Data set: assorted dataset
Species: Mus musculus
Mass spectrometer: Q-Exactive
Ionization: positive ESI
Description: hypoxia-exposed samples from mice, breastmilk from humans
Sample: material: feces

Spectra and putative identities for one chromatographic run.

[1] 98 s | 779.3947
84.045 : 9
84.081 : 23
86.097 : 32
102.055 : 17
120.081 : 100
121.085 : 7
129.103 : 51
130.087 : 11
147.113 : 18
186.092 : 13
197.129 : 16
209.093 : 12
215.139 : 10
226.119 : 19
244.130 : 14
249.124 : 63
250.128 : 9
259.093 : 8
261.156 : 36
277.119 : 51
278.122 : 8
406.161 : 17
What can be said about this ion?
The ion is C35H55N8O12+. Likely class: Carboxylic acids and derivatives. Confidence 0.97.
Peak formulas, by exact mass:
  84.045: C4H6NO+
  84.081: C5H10N+
  86.097: C5H12N+
  102.055: C4H8NO2+
  120.081: C8H10N+
  129.103: C6H13N2O+
  130.087: C6H12NO2+
  147.113: C6H15N2O2+
  186.092: C12H12NO+
  197.129: C10H17N2O2+
  209.093: C10H13N2O3+
  215.139: C10H19N2O3+
  226.119: C10H16N3O3+
  244.130: C10H18N3O4+
  249.124: C13H17N2O3+
  259.093: C10H15N2O6+
  261.156: C10H21N4O4+
  277.119: C14H17N2O4+

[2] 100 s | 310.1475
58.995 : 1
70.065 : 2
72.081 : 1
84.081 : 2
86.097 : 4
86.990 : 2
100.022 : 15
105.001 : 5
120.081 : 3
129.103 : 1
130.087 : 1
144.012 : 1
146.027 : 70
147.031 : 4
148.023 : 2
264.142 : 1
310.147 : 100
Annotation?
Formula only (level 4): C16H23NO3S, [M+H]+.
Peak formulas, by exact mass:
  86.097: C5H12N+
  100.022: C4H6NS+
  105.001: C3H5O2S+
  146.027: C5H8NO2S+ (C11H16O lost)
  310.147: C16H24NO3S+ precursor

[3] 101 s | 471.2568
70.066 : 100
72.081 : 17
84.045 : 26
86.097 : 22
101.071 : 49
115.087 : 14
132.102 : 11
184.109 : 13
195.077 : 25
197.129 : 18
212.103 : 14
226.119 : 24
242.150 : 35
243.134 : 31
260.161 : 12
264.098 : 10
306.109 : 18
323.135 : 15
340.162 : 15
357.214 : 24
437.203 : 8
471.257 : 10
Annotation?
C20H35N6O7+; most likely C20H34N6O7 as [M+H]+. No structure assigned. Confidence 1.00.
Peak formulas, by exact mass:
  70.066: C4H8N+
  72.081: C4H10N+
  84.045: C4H6NO+
  86.097: C5H12N+
  101.071: C4H9N2O+
  115.087: C5H11N2O+
  132.102: C6H14NO2+
  184.109: C8H14N3O2+
  195.077: C9H11N2O3+
  197.129: C10H17N2O2+
  212.103: C9H14N3O3+
  226.119: C10H16N3O3+
  242.150: C11H20N3O3+
  243.134: C11H19N2O4+
  260.161: C11H22N3O4+
  264.098: C12H14N3O4+
  323.135: C14H19N4O5+ (C6H16N2O2 lost)
  340.162: C14H22N5O5+ (C6H13NO2 lost)
  357.214: C16H29N4O5+ (C4H6N2O2 lost)
  471.257: C20H35N6O7+ precursor
Candidates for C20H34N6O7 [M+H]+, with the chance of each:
  CC(C)CC(NC(=O)C(CCC(N)=O)NC(=O)C1CCCN1C(=O)C(N)CC(N)=O)C(=O)O (in silico): 9%
  CCC(C)C(NC(=O)C(CCC(N)=O)NC(=O)C1CCCN1C(=O)C(N)CC(N)=O)C(=O)O (in silico): 4%
  not listed: 87%

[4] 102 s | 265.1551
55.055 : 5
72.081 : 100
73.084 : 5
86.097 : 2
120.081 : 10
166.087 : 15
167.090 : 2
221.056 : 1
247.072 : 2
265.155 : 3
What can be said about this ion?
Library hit: Valylphenylalanine; C14H20N2O3; [M+H]+; CC(C)C(N)C(=O)NC(Cc1ccccc1)C(=O)O. (Carboxylic acids and derivatives).
Peak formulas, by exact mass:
  55.055: C4H7+
  72.081: C4H10N+ valine immonium
  86.097: C5H12N+ (C9H9NO3 lost)
  120.081: C8H10N+ phenylalanine immonium
  166.087: C9H12NO2+ (*NC(Cc1ccccc1)C(=O)O)
  265.155: C14H21N2O3+ precursor

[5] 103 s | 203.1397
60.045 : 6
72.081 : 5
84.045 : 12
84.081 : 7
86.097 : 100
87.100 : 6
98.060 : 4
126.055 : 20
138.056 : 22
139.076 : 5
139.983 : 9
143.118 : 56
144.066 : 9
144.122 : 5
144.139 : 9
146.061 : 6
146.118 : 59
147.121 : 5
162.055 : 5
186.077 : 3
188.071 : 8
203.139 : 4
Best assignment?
Level 3: related to the [M+H]+ ion of Gly-Ile, CCC(C)C(NC(=O)CN)C(=O)O, with +CH2 (+14.0157 Da). Ion C9H19N2O3+, neutral C9H18N2O3. The link is tentative.
Peak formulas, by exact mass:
  60.045: C2H6NO+ (C7H13NO2 lost)
  72.081: C4H10N+ (C5H9NO3 lost)
  84.045: C4H6NO+ (C5H13NO2 lost)
  84.081: C5H10N+ (C4H9NO3 lost)
  86.097: C5H12N+ (C4H7NO3 lost)
  98.060: C5H8NO+ (C4H11NO2 lost)
  126.055: C6H8NO2+ (C3H11NO lost)
  143.118: C7H15N2O+ (C2H4O2 lost)
  144.066: C6H10NO3+ (C3H9N lost)
  146.118: C7H16NO2+ (C2H3NO lost)
  203.139: C9H19N2O3+ precursor

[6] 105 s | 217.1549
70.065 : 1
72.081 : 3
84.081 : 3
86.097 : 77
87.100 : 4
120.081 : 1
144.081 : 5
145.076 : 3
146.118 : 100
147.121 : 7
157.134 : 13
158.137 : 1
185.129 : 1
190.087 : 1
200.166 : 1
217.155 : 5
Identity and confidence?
C10H21N2O3+; most likely C10H20N2O3 as [M+H]+. No structure assigned. Likely class: Carboxylic acids and derivatives. Confidence 0.99.
Peak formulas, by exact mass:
  86.097: C5H12N+ (C5H9NO3 lost)
  146.118: C7H16NO2+ (C3H5NO lost)
  157.134: C8H17N2O+ (C2H4O2 lost)
  217.155: C10H21N2O3+ precursor

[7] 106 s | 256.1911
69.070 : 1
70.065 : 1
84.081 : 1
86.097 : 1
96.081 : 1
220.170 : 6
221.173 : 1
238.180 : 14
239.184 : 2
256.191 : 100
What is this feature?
C14H26NO3+; most likely C14H25NO3 as [M+H]+. No structure assigned. Confidence 0.89.
Peak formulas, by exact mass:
  70.065: C4H8N+ (C10H18O3 lost)
  84.081: C5H10N+ (C9H16O3 lost)
  86.097: C5H12N+ (C9H14O3 lost)
  96.081: C6H10N+ (C8H16O3 lost)
  220.170: C14H22NO+ (2 H2O lost)
  238.180: C14H24NO2+ (H2O lost)
  256.191: C14H26NO3+ precursor

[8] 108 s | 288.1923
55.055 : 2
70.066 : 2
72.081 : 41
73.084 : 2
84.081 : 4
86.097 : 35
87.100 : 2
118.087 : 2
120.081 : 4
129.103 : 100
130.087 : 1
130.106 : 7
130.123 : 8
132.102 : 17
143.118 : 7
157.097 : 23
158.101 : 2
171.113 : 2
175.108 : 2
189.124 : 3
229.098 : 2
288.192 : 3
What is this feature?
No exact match. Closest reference: ValylIsoleucine, CCC(C)C(NC(=O)C(N)C(C)C)C(=O)O ([M+H]+ 231.1703), shifted by +57.0215 (+C2H3NO). Ion C13H26N3O4+, neutral C13H25N3O4. Treat the relationship as a lead only.
Peak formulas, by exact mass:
  55.055: C4H7+
  70.066: C4H8N+
  72.081: C4H10N+
  84.081: C5H10N+
  86.097: C5H12N+
  129.103: C6H13N2O+ (C7H13NO3 lost)
  132.102: C6H14NO2+ (C7H12N2O2 lost)
  143.118: C7H15N2O+ (C6H11NO3 lost)
  189.124: C8H17N2O3+ (C5H9NO lost)
  288.192: C13H26N3O4+ precursor

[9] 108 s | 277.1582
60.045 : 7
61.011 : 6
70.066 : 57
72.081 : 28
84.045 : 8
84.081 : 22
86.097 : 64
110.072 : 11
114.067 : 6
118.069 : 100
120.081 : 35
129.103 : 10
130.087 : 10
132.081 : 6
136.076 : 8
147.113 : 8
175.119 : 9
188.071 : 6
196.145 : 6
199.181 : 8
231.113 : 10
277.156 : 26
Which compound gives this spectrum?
C12H25N2O3S+; most likely C12H24N2O3S as [M+H]+. No structure assigned. Likely class: Carboxylic acids and derivatives. Confidence 0.92.
Peak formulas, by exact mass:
  60.045: C2H6NO+
  61.011: C2H5S+
  70.066: C4H8N+
  72.081: C4H10N+
  84.045: C4H6NO+ (C8H19NO2S lost)
  84.081: C5H10N+ (C7H15NO3S lost)
  86.097: C5H12N+ (C7H13NO3S lost)
  118.069: C5H12NS+ (C7H13NO3 lost)
  120.081: C8H10N+ (C4H15NO3S lost)
  129.103: C6H13N2O+ (C6H12O2S lost)
  130.087: C6H12NO2+ (C6H13NOS lost)
  132.081: C9H10N+ (C3H15NO3S lost)
  136.076: C8H10NO+ (C4H15NO2S lost)
  147.113: C6H15N2O2+ (C6H10OS lost)
  199.181: C11H23N2O+ (CH2O2S lost)
  277.156: C12H25N2O3S+ precursor
Candidates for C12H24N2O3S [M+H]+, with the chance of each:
  CCC(C)C(NC(=O)C(CCSC)NC)C(=O)O (in silico): 15%
  CNC(CCSC)C(=O)NC(CC(C)C)C(=O)O (in silico): 4%
  not listed: 81%

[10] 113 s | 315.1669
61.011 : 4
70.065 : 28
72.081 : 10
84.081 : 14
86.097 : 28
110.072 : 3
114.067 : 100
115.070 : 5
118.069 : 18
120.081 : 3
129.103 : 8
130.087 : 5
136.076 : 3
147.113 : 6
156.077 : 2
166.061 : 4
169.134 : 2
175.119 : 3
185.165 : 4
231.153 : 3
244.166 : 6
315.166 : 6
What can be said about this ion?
Level 4: C13H22N4O5 | [M+H]+.
Peak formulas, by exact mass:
  70.065: C4H8N+
  72.081: C4H10N+
  84.081: C5H10N+
  86.097: C5H12N+
  114.067: C4H8N3O+
  129.103: C6H13N2O+ (C7H10N2O4 lost)
  130.087: C6H12NO2+ (C7H11N3O3 lost)
  147.113: C6H15N2O2+ (C7H8N2O3 lost)
  244.166: C11H22N3O3+ (C2HNO2 lost)
  315.166: C13H23N4O5+ precursor

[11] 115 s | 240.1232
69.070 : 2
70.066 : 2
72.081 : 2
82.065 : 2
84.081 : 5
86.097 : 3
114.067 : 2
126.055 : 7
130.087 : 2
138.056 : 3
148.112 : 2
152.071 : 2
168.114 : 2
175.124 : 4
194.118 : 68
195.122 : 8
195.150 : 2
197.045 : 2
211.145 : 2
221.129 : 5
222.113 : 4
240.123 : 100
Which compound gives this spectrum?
C12H18NO4+; most likely C12H17NO4 as [M+H]+. No structure assigned. Likely class: Carboxylic acids and derivatives. Confidence 0.98.
Peak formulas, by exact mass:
  84.081: C5H10N+ (C7H8O4 lost)
  86.097: C5H12N+ (C7H6O4 lost)
  126.055: C6H8NO2+ (C6H10O2 lost)
  138.056: C7H8NO2+ (C5H10O2 lost)
  194.118: C11H16NO2+ (CH2O2 lost)
  222.113: C12H16NO3+ (H2O lost)
  240.123: C12H18NO4+ precursor

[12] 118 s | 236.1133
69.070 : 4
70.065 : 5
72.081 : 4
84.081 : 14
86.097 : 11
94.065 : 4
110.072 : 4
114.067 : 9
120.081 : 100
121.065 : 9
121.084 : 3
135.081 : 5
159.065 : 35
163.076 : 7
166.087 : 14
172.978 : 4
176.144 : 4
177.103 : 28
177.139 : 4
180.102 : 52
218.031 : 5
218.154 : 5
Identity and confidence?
The ion is C9H18NO6+. Confidence 0.98.
Peak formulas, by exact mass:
  121.065: C8H9O+ (CH9NO5 lost)
  159.065: C7H11O4+ (C2H7NO2 lost)

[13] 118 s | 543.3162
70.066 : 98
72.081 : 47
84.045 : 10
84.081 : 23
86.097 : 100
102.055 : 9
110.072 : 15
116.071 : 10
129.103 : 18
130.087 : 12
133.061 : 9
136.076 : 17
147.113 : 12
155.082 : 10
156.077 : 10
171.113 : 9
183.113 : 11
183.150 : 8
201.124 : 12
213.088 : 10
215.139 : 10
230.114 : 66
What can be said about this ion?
C24H43N6O8+; most likely C24H42N6O8 as [M+H]+. No structure assigned. Confidence 0.91.
Peak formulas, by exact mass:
  70.066: C4H8N+
  72.081: C4H10N+
  84.045: C4H6NO+
  84.081: C5H10N+
  86.097: C5H12N+
  102.055: C4H8NO2+
  110.072: C5H8N3+
  116.071: C5H10NO2+
  129.103: C6H13N2O+
  130.087: C6H12NO2+
  133.061: C4H9N2O3+
  136.076: C8H10NO+
  147.113: C6H15N2O2+
  155.082: C7H11N2O2+
  156.077: C6H10N3O2+
  171.113: C8H15N2O2+
  183.113: C9H15N2O2+
  183.150: C10H19N2O+
  201.124: C9H17N2O3+
  213.088: C9H13N2O4+
  215.139: C10H19N2O3+
  230.114: C9H16N3O4+

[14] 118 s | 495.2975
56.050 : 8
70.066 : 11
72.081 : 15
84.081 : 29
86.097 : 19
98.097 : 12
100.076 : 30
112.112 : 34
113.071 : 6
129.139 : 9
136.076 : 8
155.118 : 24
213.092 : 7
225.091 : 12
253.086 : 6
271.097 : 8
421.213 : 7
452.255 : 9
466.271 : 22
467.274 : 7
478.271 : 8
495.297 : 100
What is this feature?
C28H39N4O4+; most likely C28H38N4O4 as [M+H]+. No structure assigned. Confidence 0.91.
Peak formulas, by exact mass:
  56.050: C3H6N+
  70.066: C4H8N+
  72.081: C4H10N+
  84.081: C5H10N+
  86.097: C5H12N+
  98.097: C6H12N+
  100.076: C5H10NO+
  112.112: C7H14N+
  113.071: C5H9N2O+
  129.139: C7H17N2+
  136.076: C8H10NO+
  155.118: C8H15N2O+
  213.092: C14H13O2+
  225.091: C15H13O2+
  253.086: C16H13O3+
  271.097: C16H15O4+
  421.213: C25H29N2O4+ (C3H10N2 lost)
  452.255: C26H34N3O4+ (C2H5N lost)
  466.271: C27H36N3O4+ (CH3N lost)
  478.271: C28H36N3O4+ (NH3 lost)
  495.297: C28H39N4O4+ precursor
Candidates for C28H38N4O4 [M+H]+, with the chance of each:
  O=C1CC2NCCCNCCCCN(CCCN1)C(=O)CCc1ccc(O)c(c1)Oc1ccc2cc1 (in silico): 13%
  O=C1CC(c2ccc(O)cc2)NCCCNCCCCN(C(=O)C=Cc2ccc(O)cc2)CCCN1: 3%
  not listed: 84%

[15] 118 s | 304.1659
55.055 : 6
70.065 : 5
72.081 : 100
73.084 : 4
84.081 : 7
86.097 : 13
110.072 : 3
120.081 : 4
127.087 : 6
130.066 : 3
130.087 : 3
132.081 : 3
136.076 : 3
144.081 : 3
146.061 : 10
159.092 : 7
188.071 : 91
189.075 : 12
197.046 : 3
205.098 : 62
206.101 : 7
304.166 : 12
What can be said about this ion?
Level 2: Val-trp | C16H21N3O3 | [M+H]+ | CC(C)C(N)C(=O)NC(Cc1c[nH]c2ccccc12)C(=O)O Isomers are not excluded. (Organic acids and derivatives / Carboxylic acids and derivatives).
Peak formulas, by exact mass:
  55.055: C4H7+
  70.065: C4H8N+
  72.081: C4H10N+ valine immonium
  84.081: C5H10N+
  86.097: C5H12N+
  110.072: C5H8N3+ (C11H14O3 lost)
  120.081: C8H10N+ (C8H12N2O3 lost)
  127.087: C6H11N2O+ (C10H11NO2 lost)
  130.066: C9H8N+ indolylmethyl (quinolinium)
  130.087: C6H12NO2+ (C10H10N2O lost)
  132.081: C9H10N+ (*Cc1c[nH]c2ccccc12)
  136.076: C8H10NO+ (C8H12N2O2 lost)
  144.081: C10H10N+ (C6H12N2O3 lost)
  146.061: C9H8NO+ (C7H14N2O2 lost)
  159.092: C10H11N2+ tryptophan immonium
  188.071: C11H10NO2+ (*C(Cc1c[nH]c2ccccc12)C(=O)O)
  205.098: C11H13N2O2+ (*NC(Cc1c[nH]c2ccccc12)C(=O)O)
  304.166: C16H22N3O3+ precursor

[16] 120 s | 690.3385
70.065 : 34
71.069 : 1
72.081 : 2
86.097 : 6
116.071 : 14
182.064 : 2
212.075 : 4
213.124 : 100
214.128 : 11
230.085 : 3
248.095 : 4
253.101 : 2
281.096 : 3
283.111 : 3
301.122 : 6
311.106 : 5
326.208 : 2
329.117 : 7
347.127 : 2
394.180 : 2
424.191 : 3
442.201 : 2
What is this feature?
The ion is C30H52N5O11S+. Confidence 0.91.
Peak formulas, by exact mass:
  70.065: C4H8N+
  86.097: C5H12N+
  116.071: C5H10NO2+
  212.075: C10H14NO2S+
  213.124: C10H17N2O3+
  311.106: C14H19N2O4S+
  329.117: C14H21N2O5S+

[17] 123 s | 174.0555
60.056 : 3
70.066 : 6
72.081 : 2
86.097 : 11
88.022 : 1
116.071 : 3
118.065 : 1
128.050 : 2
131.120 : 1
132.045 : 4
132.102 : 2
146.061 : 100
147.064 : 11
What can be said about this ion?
The ion is C10H8NO2+. Confidence 0.99.
Peak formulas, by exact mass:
  132.045: C8H6NO+ (C2H2O lost)
  146.061: C9H8NO+ (CO lost)
Candidates, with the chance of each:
  N-Phenylmaleimide, O=C1C=CC(=O)N1c1ccccc1 as [M+H]+: 9%
  (2-oxo-2,3-dihydro-1H-indol-3-yl)acetic acid, O=C(O)CC1C(O)=Nc2ccccc21 as [M+H-H2O]+: 6%
  not listed: 85%

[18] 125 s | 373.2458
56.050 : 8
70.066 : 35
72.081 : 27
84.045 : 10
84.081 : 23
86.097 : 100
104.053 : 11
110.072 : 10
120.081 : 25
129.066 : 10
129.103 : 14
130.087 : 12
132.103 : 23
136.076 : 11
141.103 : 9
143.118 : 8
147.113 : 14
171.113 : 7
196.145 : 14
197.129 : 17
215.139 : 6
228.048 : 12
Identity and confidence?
C17H33N4O5+; most likely C17H32N4O5 as [M+H]+. No structure assigned. Confidence 0.93.
Peak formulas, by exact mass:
  56.050: C3H6N+
  70.066: C4H8N+
  72.081: C4H10N+
  84.045: C4H6NO+
  84.081: C5H10N+
  86.097: C5H12N+
  110.072: C5H8N3+
  120.081: C8H10N+
  129.066: C5H9N2O2+
  129.103: C6H13N2O+
  130.087: C6H12NO2+
  132.103: C6H14NO2+
  136.076: C8H10NO+
  141.103: C7H13N2O+
  143.118: C7H15N2O+
  147.113: C6H15N2O2+
  171.113: C8H15N2O2+
  196.145: C10H18N3O+ (C7H15NO4 lost)
  197.129: C10H17N2O2+ (C7H16N2O3 lost)
  215.139: C10H19N2O3+ (C7H14N2O2 lost)

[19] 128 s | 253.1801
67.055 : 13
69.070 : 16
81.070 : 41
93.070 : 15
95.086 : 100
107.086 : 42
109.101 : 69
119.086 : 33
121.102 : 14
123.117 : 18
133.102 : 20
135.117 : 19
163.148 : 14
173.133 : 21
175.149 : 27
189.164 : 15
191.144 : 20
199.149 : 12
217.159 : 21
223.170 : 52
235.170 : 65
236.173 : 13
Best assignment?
C15H25O3+; most likely C15H24O3 as [M+H]+. No structure assigned. Confidence 0.88.
Peak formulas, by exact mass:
  67.055: C5H7+ (C10H18O3 lost)
  69.070: C5H9+ (C10H16O3 lost)
  81.070: C6H9+ (C9H16O3 lost)
  93.070: C7H9+ (C8H16O3 lost)
  95.086: C7H11+ (C8H14O3 lost)
  107.086: C8H11+ (C7H14O3 lost)
  109.101: C8H13+ (C7H12O3 lost)
  119.086: C9H11+ (C6H14O3 lost)
  121.102: C9H13+ (C6H12O3 lost)
  123.117: C9H15+ (C6H10O3 lost)
  133.102: C10H13+ (C5H12O3 lost)
  135.117: C10H15+ (C5H10O3 lost)
  163.148: C12H19+ (C3H6O3 lost)
  173.133: C13H17+ (C2H8O3 lost)
  175.149: C13H19+ (C2H6O3 lost)
  189.164: C14H21+ (CH2O2 + H2O lost)
  191.144: C13H19O+ (C2H6O2 lost)
  199.149: C15H19+ (3 H2O lost)
  217.159: C15H21O+ (2 H2O lost)
  223.170: C14H23O2+ (CH2O lost)
  235.170: C15H23O2+ (H2O lost)

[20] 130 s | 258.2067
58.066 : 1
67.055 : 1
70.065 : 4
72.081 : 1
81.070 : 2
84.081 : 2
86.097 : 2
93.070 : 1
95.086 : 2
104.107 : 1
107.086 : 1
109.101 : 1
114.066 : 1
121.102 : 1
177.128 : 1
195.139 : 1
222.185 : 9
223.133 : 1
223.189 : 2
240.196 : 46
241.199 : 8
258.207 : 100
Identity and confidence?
C14H28NO3+; most likely C14H27NO3 as [M+H]+. No structure assigned. Confidence 0.93.
Peak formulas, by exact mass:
  70.065: C4H8N+ (C10H20O3 lost)
  81.070: C6H9+ (C8H19NO3 lost)
  84.081: C5H10N+ (C9H18O3 lost)
  86.097: C5H12N+ (C9H16O3 lost)
  95.086: C7H11+ (C7H17NO3 lost)
  222.185: C14H24NO+ (2 H2O lost)
  240.196: C14H26NO2+ (H2O lost)
  258.207: C14H28NO3+ precursor
Candidates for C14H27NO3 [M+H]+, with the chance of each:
  CC1NC(CCCCCCCC(=O)O)CCC1O: 21%
  not listed: 79%

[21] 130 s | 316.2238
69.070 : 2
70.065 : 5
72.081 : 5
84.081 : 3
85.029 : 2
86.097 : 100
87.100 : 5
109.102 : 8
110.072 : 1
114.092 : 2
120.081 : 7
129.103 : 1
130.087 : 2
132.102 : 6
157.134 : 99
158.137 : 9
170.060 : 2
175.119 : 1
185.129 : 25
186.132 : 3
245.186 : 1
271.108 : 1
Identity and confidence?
C15H30N3O4+; most likely C15H29N3O4 as [M+H]+. No structure assigned. Confidence 0.99.
Peak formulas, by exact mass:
  70.065: C4H8N+
  72.081: C4H10N+
  86.097: C5H12N+
  109.102: C8H13+
  120.081: C8H10N+ (C7H20N2O4 lost)
  132.102: C6H14NO2+ (C9H16N2O2 lost)
  157.134: C8H17N2O+ (C7H13NO3 lost)
  185.129: C9H17N2O2+ (C6H13NO2 lost)
Candidates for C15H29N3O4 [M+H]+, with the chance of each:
  Ala-Ile-Ile, CCC(C)C(NC(=O)C(NC(=O)C(C)N)C(C)CC)C(=O)O: 8%
  Ala-Ile-Leu, CCC(C)C(NC(=O)C(C)N)C(=O)NC(CC(C)C)C(=O)O: 6%
  Ala-Leu-Ile, CCC(C)C(NC(=O)C(CC(C)C)NC(=O)C(C)N)C(=O)O: 5%
  Ala-Leu-Leu, CC(C)CC(NC(=O)C(CC(C)C)NC(=O)C(C)N)C(=O)O: 3%
  not listed: 78%

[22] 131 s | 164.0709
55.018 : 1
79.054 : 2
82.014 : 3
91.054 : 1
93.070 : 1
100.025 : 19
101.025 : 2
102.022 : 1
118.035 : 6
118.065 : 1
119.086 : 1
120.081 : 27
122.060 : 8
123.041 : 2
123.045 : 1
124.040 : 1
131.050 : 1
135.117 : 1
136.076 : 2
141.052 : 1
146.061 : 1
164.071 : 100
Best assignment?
The ion is C9H10NO2+. Confidence 0.99.
Peak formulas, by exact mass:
  79.054: C6H7+ (C3H3NO2 lost)
  120.081: C8H10N+ (CO2 lost)
  122.060: C7H8NO+ (C2H2O lost)
  123.045: C7H7O2+ (C2H3N lost)
  124.040: C6H6NO2+ (C3H4 lost)
  136.076: C8H10NO+ (CO lost)
  146.061: C9H8NO+ (H2O lost)
  164.071: C9H10NO2+ precursor
Candidates, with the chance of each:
  Tyrosine, NC(Cc1ccc(O)cc1)C(=O)O as [M+H-H2O]+: 7%
  7-Hydroxy-3,4-dihydrocarbostyril, O=C1CCc2ccc(O)cc2N1 as [M+H]+: 4%
  not listed: 89%

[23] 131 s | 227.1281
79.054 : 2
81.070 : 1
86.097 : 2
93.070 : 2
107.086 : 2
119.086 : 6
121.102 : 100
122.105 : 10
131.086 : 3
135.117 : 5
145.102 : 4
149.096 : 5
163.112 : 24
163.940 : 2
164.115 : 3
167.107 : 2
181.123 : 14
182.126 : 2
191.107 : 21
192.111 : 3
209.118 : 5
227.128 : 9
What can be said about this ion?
The ion is C12H19O4+. Confidence 1.00.
Peak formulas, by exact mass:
  119.086: C9H11+ (C3H8O4 lost)
  121.102: C9H13+ (C3H6O4 lost)
  135.117: C10H15+ (C2H4O4 lost)
  149.096: C10H13O+ (C2H6O3 lost)
  163.112: C11H15O+ (CH2O2 + H2O lost)
  181.123: C11H17O2+ (CH2O2 lost)
  191.107: C12H15O2+ (2 H2O lost)
  209.118: C12H17O3+ (H2O lost)
  227.128: C12H19O4+ precursor

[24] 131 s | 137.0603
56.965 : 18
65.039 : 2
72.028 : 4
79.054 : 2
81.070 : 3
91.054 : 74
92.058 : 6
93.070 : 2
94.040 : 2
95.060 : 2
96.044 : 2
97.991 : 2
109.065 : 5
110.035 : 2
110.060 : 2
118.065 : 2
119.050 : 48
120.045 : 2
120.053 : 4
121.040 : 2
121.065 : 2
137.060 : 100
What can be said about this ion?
C8H9O2+; most likely C8H8O2 as [M+H]+. No structure assigned. Confidence 0.91.
Peak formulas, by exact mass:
  91.054: C7H7+ (CH2O2 lost)
  109.065: C7H9O+ (CO lost)
  119.050: C8H7O+ (H2O lost)
  137.060: C8H9O2+ precursor
Candidates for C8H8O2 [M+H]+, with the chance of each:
  Phenylacetic acid, O=C(O)Cc1ccccc1: 11%
  2'-Hydroxyacetophenone, CC(=O)c1ccccc1O: 9%
  3,4-Dihydroxystyrene, C=Cc1ccc(O)c(O)c1: 3%
  not listed: 77%

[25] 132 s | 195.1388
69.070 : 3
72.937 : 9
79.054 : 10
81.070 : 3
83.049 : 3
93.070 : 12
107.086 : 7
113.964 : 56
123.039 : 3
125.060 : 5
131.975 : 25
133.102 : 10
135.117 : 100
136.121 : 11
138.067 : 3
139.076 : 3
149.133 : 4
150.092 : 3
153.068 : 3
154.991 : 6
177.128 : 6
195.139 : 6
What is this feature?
The ion is C12H19O2+. Confidence 1.00.
Peak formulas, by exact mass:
  79.054: C6H7+ (C6H12O2 lost)
  93.070: C7H9+ (C5H10O2 lost)
  107.086: C8H11+ (C4H8O2 lost)
  125.060: C7H9O2+ (C5H10 lost)
  133.102: C10H13+ (C2H6O2 lost)
  135.117: C10H15+ (C2H4O2 lost)
  149.133: C11H17+ (CH2O2 lost)
  177.128: C12H17O+ (H2O lost)
  195.139: C12H19O2+ precursor
